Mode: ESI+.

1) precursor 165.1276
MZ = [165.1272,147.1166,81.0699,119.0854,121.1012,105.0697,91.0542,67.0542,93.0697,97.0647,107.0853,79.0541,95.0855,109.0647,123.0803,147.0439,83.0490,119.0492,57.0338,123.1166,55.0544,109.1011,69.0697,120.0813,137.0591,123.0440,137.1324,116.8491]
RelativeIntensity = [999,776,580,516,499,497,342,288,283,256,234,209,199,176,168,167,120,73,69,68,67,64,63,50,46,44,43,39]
ion = ["C11H17O+ (precursor)","C11H15+","C6H9+","C9H11+","C9H13+","C8H9+","C7H7+","C5H7+","C7H9+","C6H9O+","C8H11+","C6H7+","C7H11+","C7H9O+","C8H11O+","","C5H7O+","","C3H5O+","C9H15+","C4H7+","C8H13+","C5H9+","","","","C10H17+",""]
Interpretation: The ion is C11H17O+. Likely class: Organooxygen compounds. May be an in-source fragment. tR 4.6 min.

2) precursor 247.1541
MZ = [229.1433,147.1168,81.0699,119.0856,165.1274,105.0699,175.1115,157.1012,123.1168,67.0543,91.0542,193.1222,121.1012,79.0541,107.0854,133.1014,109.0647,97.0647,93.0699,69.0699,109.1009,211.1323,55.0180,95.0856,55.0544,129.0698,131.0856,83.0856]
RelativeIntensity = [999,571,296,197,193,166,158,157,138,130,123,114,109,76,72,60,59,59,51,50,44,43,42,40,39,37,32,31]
ion = ["C12H21O4+","C11H15+","C6H9+","C9H11+","C11H17O+","C8H9+","C12H15O+","C12H13+","C9H15+","C5H7+","C7H7+","C12H17O2+","C9H13+","C6H7+","C8H11+","C10H13+","C7H9O+","C6H9O+","C7H9+","C5H9+","C8H13+","C12H19O3+","C3H3O+","","","","",""]
Interpretation: Ion C12H23O5+, likely [M+H]+ of C12H22O5; structure open. tR 4.7 min.
Possible structures for C12H22O5 [M+H]+ (probability): 3-hydroxydodecanedioic acid, O=C(O)CCCCCCCCC(O)CC(=O)O, p=23%; 4-hydroxydodecanedioic acid, O=C(O)CCCCCCCC(O)CCC(=O)O (in silico), p=7%; 5-hydroxydodecanedioic acid, O=C(O)CCCCCCC(O)CCCC(=O)O, p=5%; 6-hydroxydodecanedioic acid, O=C(O)CCCCCC(O)CCCCC(=O)O, p=4%; something else, p=61%

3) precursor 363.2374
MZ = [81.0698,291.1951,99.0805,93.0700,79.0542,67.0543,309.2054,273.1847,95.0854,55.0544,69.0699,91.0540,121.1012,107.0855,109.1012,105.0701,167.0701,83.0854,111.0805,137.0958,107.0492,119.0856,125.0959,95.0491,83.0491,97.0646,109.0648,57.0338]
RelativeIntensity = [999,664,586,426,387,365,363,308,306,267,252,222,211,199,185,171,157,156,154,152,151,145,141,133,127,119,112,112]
ion = ["C6H9+","C18H27O3+","C6H11O+","C7H9+","C6H7+","C5H7+","C18H29O4+","C18H25O2+","C7H11+","C4H7+","C5H9+","C7H7+","C9H13+","C8H11+","C8H13+","C8H9+","C9H11O3+","C6H11+","C7H11O+","C9H13O+","C7H7O+","C9H11+","C8H13O+","C6H7O+","C5H7O+","C6H9O+","C7H9O+","C3H5O+"]
Interpretation: Ion C18H35O7+, likely [M+H]+ of C18H34O7; structure open. tR 4.7 min.

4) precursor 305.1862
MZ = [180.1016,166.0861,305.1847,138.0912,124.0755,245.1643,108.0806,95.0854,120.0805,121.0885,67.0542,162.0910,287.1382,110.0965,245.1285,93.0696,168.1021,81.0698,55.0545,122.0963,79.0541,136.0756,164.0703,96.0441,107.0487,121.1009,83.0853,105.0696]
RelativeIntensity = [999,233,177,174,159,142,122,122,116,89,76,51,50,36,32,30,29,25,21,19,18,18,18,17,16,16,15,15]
ion = ["C10H14NO2+","C9H12NO2+","C17H25N2O3+ (precursor)","C8H12NO+","C7H10NO+","C15H21N2O+","C7H10N+","C7H11+","C8H10N+","","C5H7+","C10H12NO+","","","","","","","","","","","","","","","",""]
Interpretation: The ion is C17H25N2O3+. tR 4.7 min.

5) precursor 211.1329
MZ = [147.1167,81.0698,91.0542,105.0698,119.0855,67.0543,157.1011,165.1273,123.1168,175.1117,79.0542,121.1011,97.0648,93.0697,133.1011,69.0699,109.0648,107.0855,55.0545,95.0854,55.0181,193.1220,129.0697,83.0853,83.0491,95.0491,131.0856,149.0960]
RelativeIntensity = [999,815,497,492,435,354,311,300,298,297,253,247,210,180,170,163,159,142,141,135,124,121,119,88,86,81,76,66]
ion = ["C11H15+","C6H9+","C7H7+","C8H9+","C9H11+","C5H7+","C12H13+","C11H17O+","C9H15+","C12H15O+","C6H7+","C9H13+","C6H9O+","C7H9+","C10H13+","C5H9+","C7H9O+","C8H11+","C4H7+","C7H11+","C3H3O+","C12H17O2+","C10H9+","C6H11+","C5H7O+","C6H7O+","C10H11+","C10H13O+"]
Interpretation: The ion is C12H19O3+. tR 4.7 min.

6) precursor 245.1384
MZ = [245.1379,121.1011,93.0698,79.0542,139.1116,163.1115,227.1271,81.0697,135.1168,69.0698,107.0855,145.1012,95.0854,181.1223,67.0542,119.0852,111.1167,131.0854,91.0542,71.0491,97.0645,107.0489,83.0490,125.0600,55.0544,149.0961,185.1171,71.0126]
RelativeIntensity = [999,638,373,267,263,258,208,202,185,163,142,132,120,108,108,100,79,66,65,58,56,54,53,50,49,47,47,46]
ion = ["C12H21O5+ (precursor)","C9H13+","C7H9+","C6H7+","C9H15O+","C11H15O+","C12H19O4+","C6H9+","C10H15+","C5H9+","C8H11+","C11H13+","C7H11+","C11H17O2+","C5H7+","C9H11+","C8H15+","C10H11+","C7H7+","C4H7O+","C6H9O+","C7H7O+","C5H7O+","C7H9O2+","C4H7+","C10H13O+","C10H17O3+","C3H3O2+"]
Interpretation: The ion is C12H21O5+. tR 4.7 min.

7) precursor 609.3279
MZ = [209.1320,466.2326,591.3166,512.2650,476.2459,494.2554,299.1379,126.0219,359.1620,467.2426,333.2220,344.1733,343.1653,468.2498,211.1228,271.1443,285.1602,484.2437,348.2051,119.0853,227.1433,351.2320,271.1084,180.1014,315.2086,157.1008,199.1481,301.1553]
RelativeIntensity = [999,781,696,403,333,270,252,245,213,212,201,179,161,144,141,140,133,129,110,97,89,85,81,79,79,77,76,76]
ion = ["C16H17+","C26H32N3O5+","C33H43N4O6+","C29H38NO7+","C32H32N2O2+•","","C17H19N2O3+","","C22H21N3O2+•","C28H35O6+","C24H29O+","C19H24N2O4+•","C19H23N2O4+","C26H34N3O5+","C14H15N2+","C16H19N2O2+","C17H21N2O2+","C26H34N3O6+","C19H28N2O4+•","C9H11+","C16H19O+","C24H31O2+","C15H15N2O3+","C10H14NO2+","","C12H13+","C15H19+","C17H21N2O3+"]
Interpretation: Ion C33H45N4O7+, likely [M+H]+ of C33H44N4O7; structure open. tR 4.7 min.

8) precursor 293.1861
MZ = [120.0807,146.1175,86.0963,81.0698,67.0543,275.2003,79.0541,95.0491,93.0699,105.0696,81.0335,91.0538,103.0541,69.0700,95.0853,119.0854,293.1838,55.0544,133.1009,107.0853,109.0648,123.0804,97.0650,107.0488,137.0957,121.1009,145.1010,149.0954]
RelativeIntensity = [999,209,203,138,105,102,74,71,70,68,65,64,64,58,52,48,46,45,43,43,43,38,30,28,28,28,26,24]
ion = ["C8H10N+","C7H16NO2+","C5H12N+","C6H9+","C5H7+","","C6H7+","C6H7O+","C7H9+","C8H9+","C5H5O+","C7H7+","C8H7+","C5H9+","C7H11+","C9H11+","C16H25N2O3+ (precursor)","C4H7+","C10H13+","C8H11+","C7H9O+","","","","","","",""]
Interpretation: Ion C16H25N2O3+, likely [M+H]+ of C16H24N2O3; structure open. tR 4.7 min.
Possible structures for C16H24N2O3 [M+H]+ (probability): COC(=O)C(CC(C)C)NC(=O)C(N)Cc1ccccc1, p=20%; something else, p=80%

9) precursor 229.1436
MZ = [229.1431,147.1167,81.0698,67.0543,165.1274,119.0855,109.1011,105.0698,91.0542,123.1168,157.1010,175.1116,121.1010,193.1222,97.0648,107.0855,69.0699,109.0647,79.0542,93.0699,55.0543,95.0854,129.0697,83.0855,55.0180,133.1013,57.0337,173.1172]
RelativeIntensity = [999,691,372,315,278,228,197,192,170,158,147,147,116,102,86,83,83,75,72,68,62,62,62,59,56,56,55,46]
ion = ["C12H21O4+ (precursor)","C11H15+","C6H9+","C5H7+","C11H17O+","C9H11+","C8H13+","C8H9+","C7H7+","C9H15+","C12H13+","C12H15O+","C9H13+","C12H17O2+","C6H9O+","C8H11+","C5H9+","C7H9O+","C6H7+","C7H9+","C4H7+","C7H11+","C10H9+","C6H11+","C3H3O+","C10H13+","C3H5O+",""]
Interpretation: C12H20O4, seen as [M+H]+: FA 12:2;O2. tR 4.7 min.

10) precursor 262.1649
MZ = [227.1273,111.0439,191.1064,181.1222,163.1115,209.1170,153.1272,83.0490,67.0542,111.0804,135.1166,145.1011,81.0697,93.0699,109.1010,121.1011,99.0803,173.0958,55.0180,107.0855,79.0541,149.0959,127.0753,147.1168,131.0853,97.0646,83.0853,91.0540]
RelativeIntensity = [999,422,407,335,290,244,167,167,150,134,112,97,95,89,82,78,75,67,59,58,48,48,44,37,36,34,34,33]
ion = ["C12H19O4+","C6H7O2+","C12H15O2+","C11H17O2+","C11H15O+","C12H17O3+","C10H17O+","C5H7O+","","C7H11O+","C10H15+","C11H13+","","C7H9+","C8H13+","C9H13+","","C12H13O+","","C8H11+","C6H7+","C10H13O+","","C11H15+","","C6H9O+","C6H11+","C7H7+"]
Interpretation: [M+NH4]+ of C12H20O5. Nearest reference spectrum 4-Oxododecanedioic acid, O=C(O)CCCCCCCC(=O)CCC(=O)O; the fit is partial, so an isomer is as likely. tR 4.8 min.

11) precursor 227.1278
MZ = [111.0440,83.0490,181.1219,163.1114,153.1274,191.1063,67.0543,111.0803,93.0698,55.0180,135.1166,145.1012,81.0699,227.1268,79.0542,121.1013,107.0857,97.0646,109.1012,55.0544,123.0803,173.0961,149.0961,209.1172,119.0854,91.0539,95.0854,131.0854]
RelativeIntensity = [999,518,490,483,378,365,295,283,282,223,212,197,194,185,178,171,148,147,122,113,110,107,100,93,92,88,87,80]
ion = ["C6H7O2+","C5H7O+","C11H17O2+","C11H15O+","C10H17O+","C12H15O2+","C5H7+","C7H11O+","C7H9+","C3H3O+","C10H15+","C11H13+","C6H9+","C12H19O4+ (precursor)","C6H7+","C9H13+","C8H11+","C6H9O+","C8H13+","C4H7+","C8H11O+","C12H13O+","C10H13O+","C12H17O3+","C9H11+","C7H7+","C7H11+","C10H11+"]
Interpretation: The ion is C12H19O4+. May be an in-source fragment. tR 4.8 min.

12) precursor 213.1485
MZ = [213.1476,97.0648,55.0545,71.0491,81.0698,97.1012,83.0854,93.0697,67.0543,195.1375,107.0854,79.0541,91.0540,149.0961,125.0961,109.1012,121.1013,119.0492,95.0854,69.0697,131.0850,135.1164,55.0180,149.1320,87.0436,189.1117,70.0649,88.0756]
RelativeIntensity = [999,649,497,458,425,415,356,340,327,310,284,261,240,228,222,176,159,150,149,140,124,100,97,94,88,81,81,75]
ion = ["C12H21O3+ (precursor)","C6H9O+","C4H7+","C4H7O+","C6H9+","C7H13+","C6H11+","C7H9+","C5H7+","C12H19O2+","C8H11+","C6H7+","C7H7+","C10H13O+","C8H13O+","C8H13+","C9H13+","","C7H11+","C5H9+","C10H11+","C10H15+","C3H3O+","C11H17+","C4H7O2+","","",""]
Interpretation: Formula only (level 4): ion C12H21O3+; adduct uncertain. tR 4.8 min.

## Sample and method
Organism or sample type: Mus musculus
Acquired on: Q Exactive
Study: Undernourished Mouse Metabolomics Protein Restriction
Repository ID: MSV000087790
